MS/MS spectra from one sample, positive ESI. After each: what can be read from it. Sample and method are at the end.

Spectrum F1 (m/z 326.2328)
large [over 20%]: m/z 149.1327 [C11H17+] 167.1432 [C11H19O+] 184.1698 [C11H22NO+] 266.2118 [C16H28NO2+ (C2H4O2 lost)] 291.1604 294.2067 [C17H28NO3+ (CH4O lost)] 309.1708 326.2372
medium [5 to 20%]: m/z 81.0701 [C6H9+] 93.0700 [C7H9+] 97.0649 [C6H9O+] 107.0856 [C8H11+] 121.1012 [C9H13+] 231.1385 [C15H19O2+ (C3H13NO2 lost)] 263.1655 277.1447 291.1964 [C18H27O3+ (H2O + NH3 lost)] 309.1344
Result: Ion formula C18H32NO4+; adduct and structure open. RT = 494 s

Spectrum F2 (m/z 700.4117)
large [over 20%]: m/z 89.0598 [C4H9O2+] 99.0441 [C5H7O2+]
medium [5 to 20%]: m/z 99.0804 [C6H11O+] 133.0860 [C6H13O3+] 177.1123 [C8H17O4+] 347.2069 [C17H31O7+]
small [up to 5%]: m/z 81.0701 [C6H9+] 83.0857 87.0442 [C4H7O2+] 107.0856 109.0649 131.0703 143.0702 [C7H11O3+] 153.0912 195.1229 231.1223 275.1860 489.2701
Result: C32H62NO15+; most likely C32H58O15 as [M+NH4]+. No structure assigned. Class: Carboxylic acids and derivatives. RT = 508 s

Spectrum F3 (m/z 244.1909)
large [over 20%]: m/z 149.1326 [C11H17+ (C2H9NO3 lost)] 166.1591 [C11H20N+ (C2H6O3 lost)] 212.1646 [C12H22NO2+ (CH4O lost)]
medium [5 to 20%]: m/z 81.0701 [C6H9+] 83.0857 [C6H11+] 93.0699 [C7H9+] 107.0856 [C8H11+] 159.1170 [C12H15+ (CH11NO3 lost)] 167.1431 [C11H19O+ (C2H7NO2 lost)] 184.1697 [C11H22NO+ (C2H4O2 lost)] 194.1540 [C12H20NO+ (CH6O2 lost)]
small [up to 5%]: m/z 95.0855 97.0649 [C6H9O+] 109.1012 111.0805 121.1012 [C9H13+] 135.1168 177.1275 [C12H17O+ (CH9NO2 lost)]
Result: C13H26NO3+; most likely C13H25NO3 as [M+H]+. No structure assigned. Class: Fatty Acyls. RT = 503 s

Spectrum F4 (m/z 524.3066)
large [over 20%]: m/z 89.0598 [C4H9O2+] 99.0441 [C5H7O2+] 133.0860 [C6H13O3+]
medium [5 to 20%]: m/z 81.0701 [C6H9+] 99.0805 [C6H11O+] 303.1810 [C15H27O6+] 357.1918
small [up to 5%]: m/z 87.0442 [C4H7O2+] 95.0856 107.0855 109.0649 109.1012 119.0855 121.1012 135.0808 147.1169 159.1170 231.1579
Result: C24H46NO11+; most likely C24H42O11 as [M+NH4]+. No structure assigned. Class: Organooxygen compounds. RT = 506 s

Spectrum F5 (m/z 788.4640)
large [over 20%]: m/z 99.0442 [C5H7O2+]
medium [5 to 20%]: m/z 89.0599 [C4H9O2+] 133.0861 [C6H13O3+]
small [up to 5%]: m/z 81.0700 87.0442 99.0806 143.0705 [C7H11O3+] 143.1070 151.0967 177.1125 231.1232 231.1586 357.1913 401.2158
Result: C36H70NO17+; most likely C36H66O17 as [M+NH4]+. No structure assigned. RT = 520 s

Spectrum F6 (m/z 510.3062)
large [over 20%]: m/z 89.0599 133.0860 135.0806 [C9H11O+] 223.1331 [C13H19O3+] 267.1594 [C15H23O4+]
medium [5 to 20%]: m/z 93.0699 [C7H9+] 161.0964 [C11H13O+] 179.1069 [C11H15O2+] 205.1227 [C13H17O2+] 311.1864 [C17H27O5+]
small [up to 5%]: m/z 81.0702 95.0491 95.0858 105.0700 107.0493 [C7H7O+] 107.0855 133.0651 133.1009
Result: C27H44NO8+; most likely C27H40O8 as [M+NH4]+. No structure assigned. Class: Benzene and substituted derivatives. RT = 515 s.
Candidates for C27H40O8 [M+NH4]+, with the chance of each: CC(C)(c1ccc(OCCOCCOCCO)cc1)c1ccc(OCCOCCOCCO)cc1 (25%); CC(C)(c1ccc(OCCOCCO)cc1)c1ccc(OCCOCCOCCOCCO)cc1 (in silico) (8%); CCC(c1ccc(OCCOCCOCCO)cc1)c1ccc(OCCOCCOCCO)cc1 (4%); other (63%)

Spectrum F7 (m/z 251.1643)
large [over 20%]: m/z 145.1013 [C11H13+] 191.1432 [C13H19O+ (C2H4O2 lost)] 233.1538 [C15H21O2+ (H2O lost)] 251.1642 [C15H23O3+ precursor]
medium [5 to 20%]: m/z 95.0856 [C7H11+] 107.0857 [C8H11+] 109.1014 [C8H13+] 121.1013 [C9H13+] 123.0805 [C8H11O+] 133.1012 [C10H13+] 147.1169 [C11H15+] 167.0705 [C9H11O3+ (C6H12 lost)] 173.1327 [C13H17+ (C2H6O3 lost)] 191.1062 [C12H15O2+ (C3H8O lost)] 205.1226 [C13H17O2+ (C2H6O lost)] 205.1588 [C14H21O+ (CH2O2 lost)] 215.1433 [C15H19O+ (2 H2O lost)] 233.1178
Result: C15H23O3+; most likely C15H22O3 as [M+H]+. No structure assigned. RT = 511 s

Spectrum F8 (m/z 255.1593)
large [over 20%]: m/z 195.1381 [C12H19O2+ (C2H4O2 lost)]
medium [5 to 20%]: m/z 95.0856 [C7H11+] 109.1013 [C8H13+] 125.0962 [C8H13O+] 137.0962 [C9H13O+] 139.0754 [C8H11O2+] 149.1326 [C11H17+] 151.1483 [C11H19+] 167.1432 [C11H19O+ (C3H4O3 lost)] 255.1596 [C14H23O4+ precursor]
small [up to 5%]: m/z 93.0700 107.0855 111.0805 135.0806 [C9H11O+] 153.0910 191.1431 [C13H19O+ (CH2O2 + H2O lost)] 193.1588 237.1485
Result: Ion formula C14H23O4+; adduct and structure open. RT = 516 s

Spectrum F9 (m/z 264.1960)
large [over 20%]: m/z 93.0700 [C7H9+] 114.0915 [C6H12NO+] 133.1013 [C10H13+] 151.1119 [C10H15O+] 264.1960 [C16H26NO2+ precursor]
medium [5 to 20%]: m/z 96.0808 [C6H10N+] 192.1384 [C12H18NO+ (C4H8O lost)]
small [up to 5%]: m/z 81.0701 91.0543 95.0492 105.0699 107.0856 109.1013 115.0754 126.0913 194.1538 246.1133 246.1547
Result: Ion formula C16H26NO2+; adduct and structure open. RT = 513 s

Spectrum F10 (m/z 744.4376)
large [over 20%]: m/z 89.0598 [C4H9O2+] 99.0442 [C5H7O2+] 133.0860 [C6H13O3+]
small [up to 5%]: m/z 81.0701 87.0442 [C4H7O2+] 99.0805 [C6H11O+] 131.0703 143.0705 [C7H11O3+] 143.1071 177.1123 231.1228 239.1494 391.2331 489.2699
Result: C34H66NO16+; most likely C34H62O16 as [M+NH4]+. No structure assigned. RT = 509 s

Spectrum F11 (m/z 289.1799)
large [over 20%]: m/z 107.0856 [C8H11+] 157.1013 [C12H13+] 171.1167 [C13H15+] 185.1326 [C14H17+] 187.1120 [C13H15O+] 229.1223 [C15H17O2+ (C3H8O lost)] 229.1585 [C16H21O+ (C2H4O2 lost)] 271.1336 271.1696 [C18H23O2+ (H2O lost)] 289.1798 [C18H25O3+ precursor]
medium [5 to 20%]: m/z 95.0856 [C7H11+] 119.0856 [C9H11+] 133.1014 [C10H13+] 145.1015 [C11H13+] 147.0807 [C10H11O+] 173.0961 [C12H13O+] 201.1275 [C14H17O+ (C4H8O2 lost)] 243.1742 [C17H23O+ (CH2O2 lost)]
Result: Ion formula C18H25O3+; adduct and structure open. RT = 508 s

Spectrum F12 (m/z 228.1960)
large [over 20%]: m/z 81.0701 [C6H9+] 83.0857 [C6H11+] 95.0856 [C7H11+] 97.1012 [C7H13+] 109.1012 [C8H13+] 133.1012 [C10H13+ (C3H13NO2 lost)] 175.1482 [C13H19+ (2 H2O + NH3 lost)] 193.1587 [C13H21O+ (H2O + NH3 lost)]
medium [5 to 20%]: m/z 93.0700 [C7H9+] 97.0649 [C6H9O+] 100.1121 [C6H14N+] 101.1154 111.0805 [C7H11O+] 119.0856 [C9H11+] 147.1169 [C11H15+ (C2H11NO2 lost)] 151.1482 [C11H19+ (C2H7NO2 lost)] 211.1694 [C13H23O2+ (NH3 lost)] 228.1966 [C13H26NO2+ precursor]
Result: Ion formula C13H26NO2+; adduct and structure open. Class: Fatty Acyls. RT = 499 s

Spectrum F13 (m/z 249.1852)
large [over 20%]: m/z 115.1118 [C7H15O+] 117.0910 [C6H13O2+] 156.1101 173.1537 [C10H21O2+ (C6H4 lost)] 249.1852 [C16H25O2+ precursor]
medium [5 to 20%]: m/z 95.0855 [C7H11+] 97.1012 [C7H13+] 107.0855 [C8H11+] 119.0857 [C9H11+] 133.1012 [C10H13+] 147.1169 [C11H15+] 155.1066 [C9H15O2+ (C7H10 lost)] 189.0913 189.1273 [C13H17O+ (C3H8O lost)] 189.1638 [C14H21+ (C2H4O2 lost)] 203.1433 [C14H19O+ (C2H6O lost)] 231.1382 231.1742 [C16H23O+ (H2O lost)]
Result: Ion formula C16H25O2+; adduct and structure open. RT = 499 s

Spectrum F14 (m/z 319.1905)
large [over 20%]: m/z 107.0856 [C8H11+] 121.1012 [C9H13+] 145.1012 [C11H13+] 163.1120 [C11H15O+] 283.1696 [C19H23O2+ (2 H2O lost)] 301.1800 [C19H25O3+ (H2O lost)] 319.1906 [C19H27O4+ precursor]
medium [5 to 20%]: m/z 93.0700 [C7H9+] 95.0855 [C7H11+] 109.0649 [C7H9O+] 119.0857 [C9H11+] 133.1012 [C10H13+] 145.0415 157.1013 [C12H13+] 171.1166 [C13H15+] 175.1120 [C12H15O+] 273.1851 [C18H25O2+ (CH2O2 lost)] 301.1440
Result: Ion formula C19H27O4+; adduct and structure open. RT = 503 s

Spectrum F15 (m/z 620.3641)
large [over 20%]: m/z 87.0442 [C4H7O2+] 103.0391 [C4H7O3+] 161.0963 [C11H13O+] 227.1432 [C16H19O+] 245.1538 [C16H21O2+] 289.1801 [C18H25O3+] 585.3301
medium [5 to 20%]: m/z 89.0599 [C4H9O2+] 131.0703 [C6H11O3+] 133.0859 [C6H13O3+] 143.1067 [C8H15O2+] 147.0659 [C6H11O4+] 187.1117 [C13H15O+] 189.0911 [C12H13O2+] 333.2065 [C20H29O4+] 377.2328 539.3235 [C29H47O9+ (CH7NO3 lost)] 620.3694 [C30H54NO12+ precursor]
Result: C30H54NO12+; most likely C30H50O12 as [M+NH4]+. No structure assigned. Class: Benzene and substituted derivatives. RT = 514 s

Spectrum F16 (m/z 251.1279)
large [over 20%]: m/z 149.0598 [C9H9O2+] 205.1224 [C13H17O2+ (CH2O2 lost)] 233.1174 [C14H17O3+ (H2O lost)]
medium [5 to 20%]: m/z 121.0284 [C7H5O2+]
small [up to 5%]: m/z 83.0857 95.0855 107.0856 109.1014 123.0804 145.1012 147.1169 173.0962 173.1325 177.0910 191.1067 191.1431 233.1548 251.1280 [C14H19O4+ precursor]
Result: Ion formula C14H19O4+; adduct and structure open. Class: Organooxygen compounds. RT = 491 s

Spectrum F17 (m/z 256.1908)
large [over 20%]: m/z 256.1903 [C14H26NO3+ precursor]
medium [5 to 20%]: m/z 91.0543 [C7H7+] 140.1070 [C8H14NO+] 156.1022 [C8H14NO2+] 221.1539 [C14H21O2+ (H2O + NH3 lost)]
small [up to 5%]: m/z 81.0700 [C6H9+] 83.0858 [C6H11+] 89.0598 95.0857 [C7H11+] 109.1012 [C8H13+] 121.1016 [C9H13+] 133.1012 [C10H13+] 138.0913 [C8H12NO+] 149.0599 175.1485 [C13H19+ (CH7NO3 lost)] 224.1642 [C13H22NO2+ (CH4O lost)] 239.1309 239.1673
Result: Ion formula C14H26NO3+; adduct and structure open. RT = 511 s

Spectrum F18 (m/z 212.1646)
large [over 20%]: m/z 149.1326 [C11H17+ (CH5NO2 lost)] 156.1021 [C8H14NO2+ (C4H8 lost)] 166.1591 [C11H20N+ (CH2O2 lost)] 212.1646 [C12H22NO2+ precursor]
medium [5 to 20%]: m/z 81.0701 [C6H9+] 83.0857 [C6H11+] 93.0699 [C7H9+] 107.0856 [C8H11+] 167.1432 [C11H19O+ (CH3NO lost)]
small [up to 5%]: m/z 79.0544 95.0856 [C7H11+] 97.0650 [C6H9O+] 111.0806 [C7H11O+] 121.1013 [C9H13+ (C3H9NO2 lost)] 128.1070 [C7H14NO+ (C5H8O lost)] 159.1170 [C12H15+ (2 H2O + NH3 lost)] 184.1696 [C11H22NO+ (CO lost)] 194.1531 [C12H20NO+ (H2O lost)]
Result: Ion formula C12H22NO2+; adduct and structure open. RT = 504 s

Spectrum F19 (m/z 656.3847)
large [over 20%]: m/z 89.0598 [C4H9O2+] 99.0441 [C5H7O2+]
medium [5 to 20%]: m/z 99.0805 [C6H11O+] 133.0860 [C6H13O3+] 177.1122 [C8H17O4+] 347.2072 [C17H31O7+] 445.2437
small [up to 5%]: m/z 81.0701 [C6H9+] 87.0442 [C4H7O2+] 131.0705 143.0703 143.1068 187.1333 195.1226 231.1223 275.1853 303.1808 489.2701
Result: C30H58NO14+; most likely C30H54O14 as [M+NH4]+. No structure assigned. Class: Carboxylic acids and derivatives. RT = 506 s

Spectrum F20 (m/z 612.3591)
large [over 20%]: m/z 89.0598 [C4H9O2+] 99.0441 [C5H7O2+] 133.0860 [C6H13O3+]
medium [5 to 20%]: m/z 81.0701 [C6H9+] 303.1806 [C15H27O6+] 445.2439
small [up to 5%]: m/z 83.0857 87.0442 [C4H7O2+] 95.0856 99.0805 [C6H11O+] 119.0853 131.0705 143.0702 143.1069 151.0965 153.0909 231.1227 231.1588 [C12H23O4+]
Result: C28H54NO13+; most likely C28H50O13 as [M+NH4]+. No structure assigned. Class: Carboxylic acids and derivatives. RT = 504 s

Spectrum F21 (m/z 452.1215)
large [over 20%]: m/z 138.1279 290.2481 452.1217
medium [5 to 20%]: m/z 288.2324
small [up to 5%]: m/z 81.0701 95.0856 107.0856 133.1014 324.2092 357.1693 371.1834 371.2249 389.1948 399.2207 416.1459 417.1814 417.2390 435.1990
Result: No confident match or formula. RT = 493 s

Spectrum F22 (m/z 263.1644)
large [over 20%]: m/z 99.0441 [C5H7O2+] 163.1119 [C11H15O+] 191.1067 [C12H15O2+ (C4H8O lost)] 207.1017 [C12H15O3+ (C4H8 lost)] 221.1538 [C14H21O2+ (C2H2O lost)] 245.1538 [C16H21O2+ (H2O lost)] 263.1645 [C16H23O3+ precursor]
medium [5 to 20%]: m/z 107.0856 [C8H11+] 109.1012 [C8H13+] 145.1012 [C11H13+] 147.1170 [C11H15+] 151.0755 [C9H11O2+] 151.1118 [C10H15O+] 153.0911 [C9H13O2+] 165.0913 [C10H13O2+ (C6H10O lost)] 165.1275 [C11H17O+ (C5H6O2 lost)] 203.1432 [C14H19O+ (C2H4O2 lost)] 205.1224 [C13H17O2+ (C3H6O lost)]
Result: Ion formula C16H23O3+; adduct and structure open. RT = 515 s

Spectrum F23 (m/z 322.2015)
large [over 20%]: m/z 287.1645 [C18H23O3+ (H2O + NH3 lost)] 305.1747 [C18H25O4+ (NH3 lost)]
medium [5 to 20%]: m/z 83.0505 119.0857 [C9H11+] 187.1119 [C13H15O+] 227.1432 [C16H19O+ (C2H9NO3 lost)] 241.1588 [C17H21O+ (CH7NO3 lost)] 259.1697 [C17H23O2+ (CH5NO2 lost)] 269.1538 [C18H21O2+ (2 H2O + NH3 lost)] 322.2022 [C18H28NO4+ precursor]
small [up to 5%]: m/z 105.0712 159.1171 161.0965 173.0962 189.1275 [C13H17O+] 245.1541 304.1938 305.1400
Result: C18H28NO4+; most likely C18H24O4 as [M+NH4]+. No structure assigned. RT = 518 s.
Candidates for C18H24O4 [M+NH4]+, with the chance of each: CC1=CC(=O)C(C)(CCC(=O)O)C2C3CC4CC12CC4(C)O3 (14%); CC(C=CC1(O)C(C)=C(C2CC2)C(=O)CC1(C)C)=CC(=O)O (13%); C=CCC1=C(C)C(O)(C=CC(C)=CC(=O)O)C(C)(C)CC1=O (6%); CC12CCC34CC3(CC(=O)O)C(=O)CCC4C1(C)CCC2=O (6%); other (61%)

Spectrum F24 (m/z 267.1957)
large [over 20%]: m/z 95.0856 [C7H11+] 119.0857 [C9H11+] 133.1013 [C10H13+] 147.1170 [C11H15+] 149.0235 163.1483 [C12H19+] 189.1640 [C14H21+ (C2H6O3 lost)] 203.1797 [C15H23+ (CH2O2 + H2O lost)] 207.1746 [C14H23O+ (C2H4O2 lost)] 213.1640 [C16H21+ (3 H2O lost)] 231.1746 [C16H23O+ (2 H2O lost)] 249.1852 [C16H25O2+ (H2O lost)]
medium [5 to 20%]: m/z 107.0856 [C8H11+] 121.1013 [C9H13+] 161.1326 [C12H17+] 173.1328 [C13H17+ (C3H10O3 lost)] 221.1902 [C15H25O+ (CH2O2 lost)] 267.1957 [C16H27O3+ precursor]
Result: C16H27O3+; most likely C16H26O3 as [M+H]+. No structure assigned. RT = 498 s

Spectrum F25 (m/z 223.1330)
large [over 20%]: m/z 83.0857 [C6H11+] 97.0285 [C5H5O2+] 107.0856 [C8H11+] 125.0962 [C8H13O+ (C5H6O2 lost)] 163.1118 [C11H15O+ (C2H4O2 lost)] 181.1224 [C11H17O2+ (C2H2O lost)] 223.1326 [C13H19O3+ precursor]
medium [5 to 20%]: m/z 93.0699 [C7H9+] 95.0856 [C7H11+] 119.0856 [C9H11+] 121.1012 [C9H13+] 135.1169 [C10H15+ (C3H4O3 lost)] 137.0962 [C9H13O+ (C4H6O2 lost)] 145.1013 [C11H13+ (C2H6O3 lost)] 147.0805 [C10H11O+ (C3H8O2 lost)] 159.1170 [C12H15+ (CH2O2 + H2O lost)] 165.0911 [C10H13O2+ (C3H6O lost)] 205.1225 [C13H17O2+ (H2O lost)]
Result: Ion formula C13H19O3+; adduct and structure open. RT = 507 s

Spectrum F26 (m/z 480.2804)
large [over 20%]: m/z 99.0442 [C5H7O2+]
medium [5 to 20%]: m/z 81.0701 [C6H9+] 89.0599 [C4H9O2+] 99.0806 [C6H11O+] 143.1068 [C8H15O2+] 187.1332 [C10H19O3+] 215.1276 [C11H19O4+] 259.1542 [C13H23O5+] 357.1924
small [up to 5%]: m/z 83.0857 87.0443 [C4H7O2+] 95.0856 107.0857 109.1015 143.0708 401.2189 445.2235 462.2865
Result: C22H42NO10+; most likely C22H38O10 as [M+NH4]+. No structure assigned. RT = 500 s

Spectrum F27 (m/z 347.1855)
large [over 20%]: m/z 301.1802 [C19H25O3+ (CH2O2 lost)] 329.1749 [C20H25O4+ (H2O lost)] 347.1847 [C20H27O5+ precursor]
medium [5 to 20%]: m/z 81.0701 [C6H9+] 95.0856 [C7H11+] 107.0856 [C8H11+] 109.0648 [C7H9O+] 119.0856 [C9H11+] 121.1012 [C9H13+] 133.1013 [C10H13+] 135.0805 [C9H11O+] 145.1014 [C11H13+] 149.0962 [C10H13O+] 157.1013 [C12H13+] 159.1171 [C12H15+] 269.1538 [C18H21O2+ (C2H6O3 lost)] 283.1695 [C19H23O2+ (CH2O2 + H2O lost)] 287.1646 [C18H23O3+ (C2H4O2 lost)]
Result: Ion formula C20H27O5+; adduct and structure open. RT = 506 s

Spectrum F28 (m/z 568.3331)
large [over 20%]: m/z 89.0598 [C4H9O2+] 99.0441 [C5H7O2+] 133.0860 [C6H13O3+]
medium [5 to 20%]: m/z 81.0701 [C6H9+] 87.0442 [C4H7O2+] 99.0805 [C6H11O+] 303.1806 [C15H27O6+] 401.2175
small [up to 5%]: m/z 83.0858 107.0855 131.0703 143.0704 [C7H11O3+] 143.1067 151.0966 215.1279 231.1228 231.1589 [C12H23O4+] 259.1544
Result: C26H50NO12+; most likely C26H46O12 as [M+NH4]+. No structure assigned. Class: Carboxylic acids and derivatives. RT = 503 s

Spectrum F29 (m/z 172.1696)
large [over 20%]: m/z 172.1696 [C10H22NO+ precursor]
medium [5 to 20%]: m/z 116.1070 [C6H14NO+ (C4H8 lost)] 130.1591 [C8H20N+ (C2H2O lost)]
Result: C10H22NO+; most likely C10H21NO as [M+H]+. No structure assigned. Class: Carboxylic acids and derivatives. RT = 509 s.
Candidates for C10H21NO [M+H]+, with the chance of each: N,N-Dibutylacetamide, CCCCN(CCCC)C(C)=O (39%); other (61%)

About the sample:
Source given for the study: environmental samples
MS platform: Q Exactive
Study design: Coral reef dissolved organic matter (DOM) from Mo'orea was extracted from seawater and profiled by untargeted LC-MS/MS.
Method: Q Exactive LC-MS/MS, PPL extract
Setting: coral reef, Mo'orea
Material: seawater DOM (PPL extract)
Dataset: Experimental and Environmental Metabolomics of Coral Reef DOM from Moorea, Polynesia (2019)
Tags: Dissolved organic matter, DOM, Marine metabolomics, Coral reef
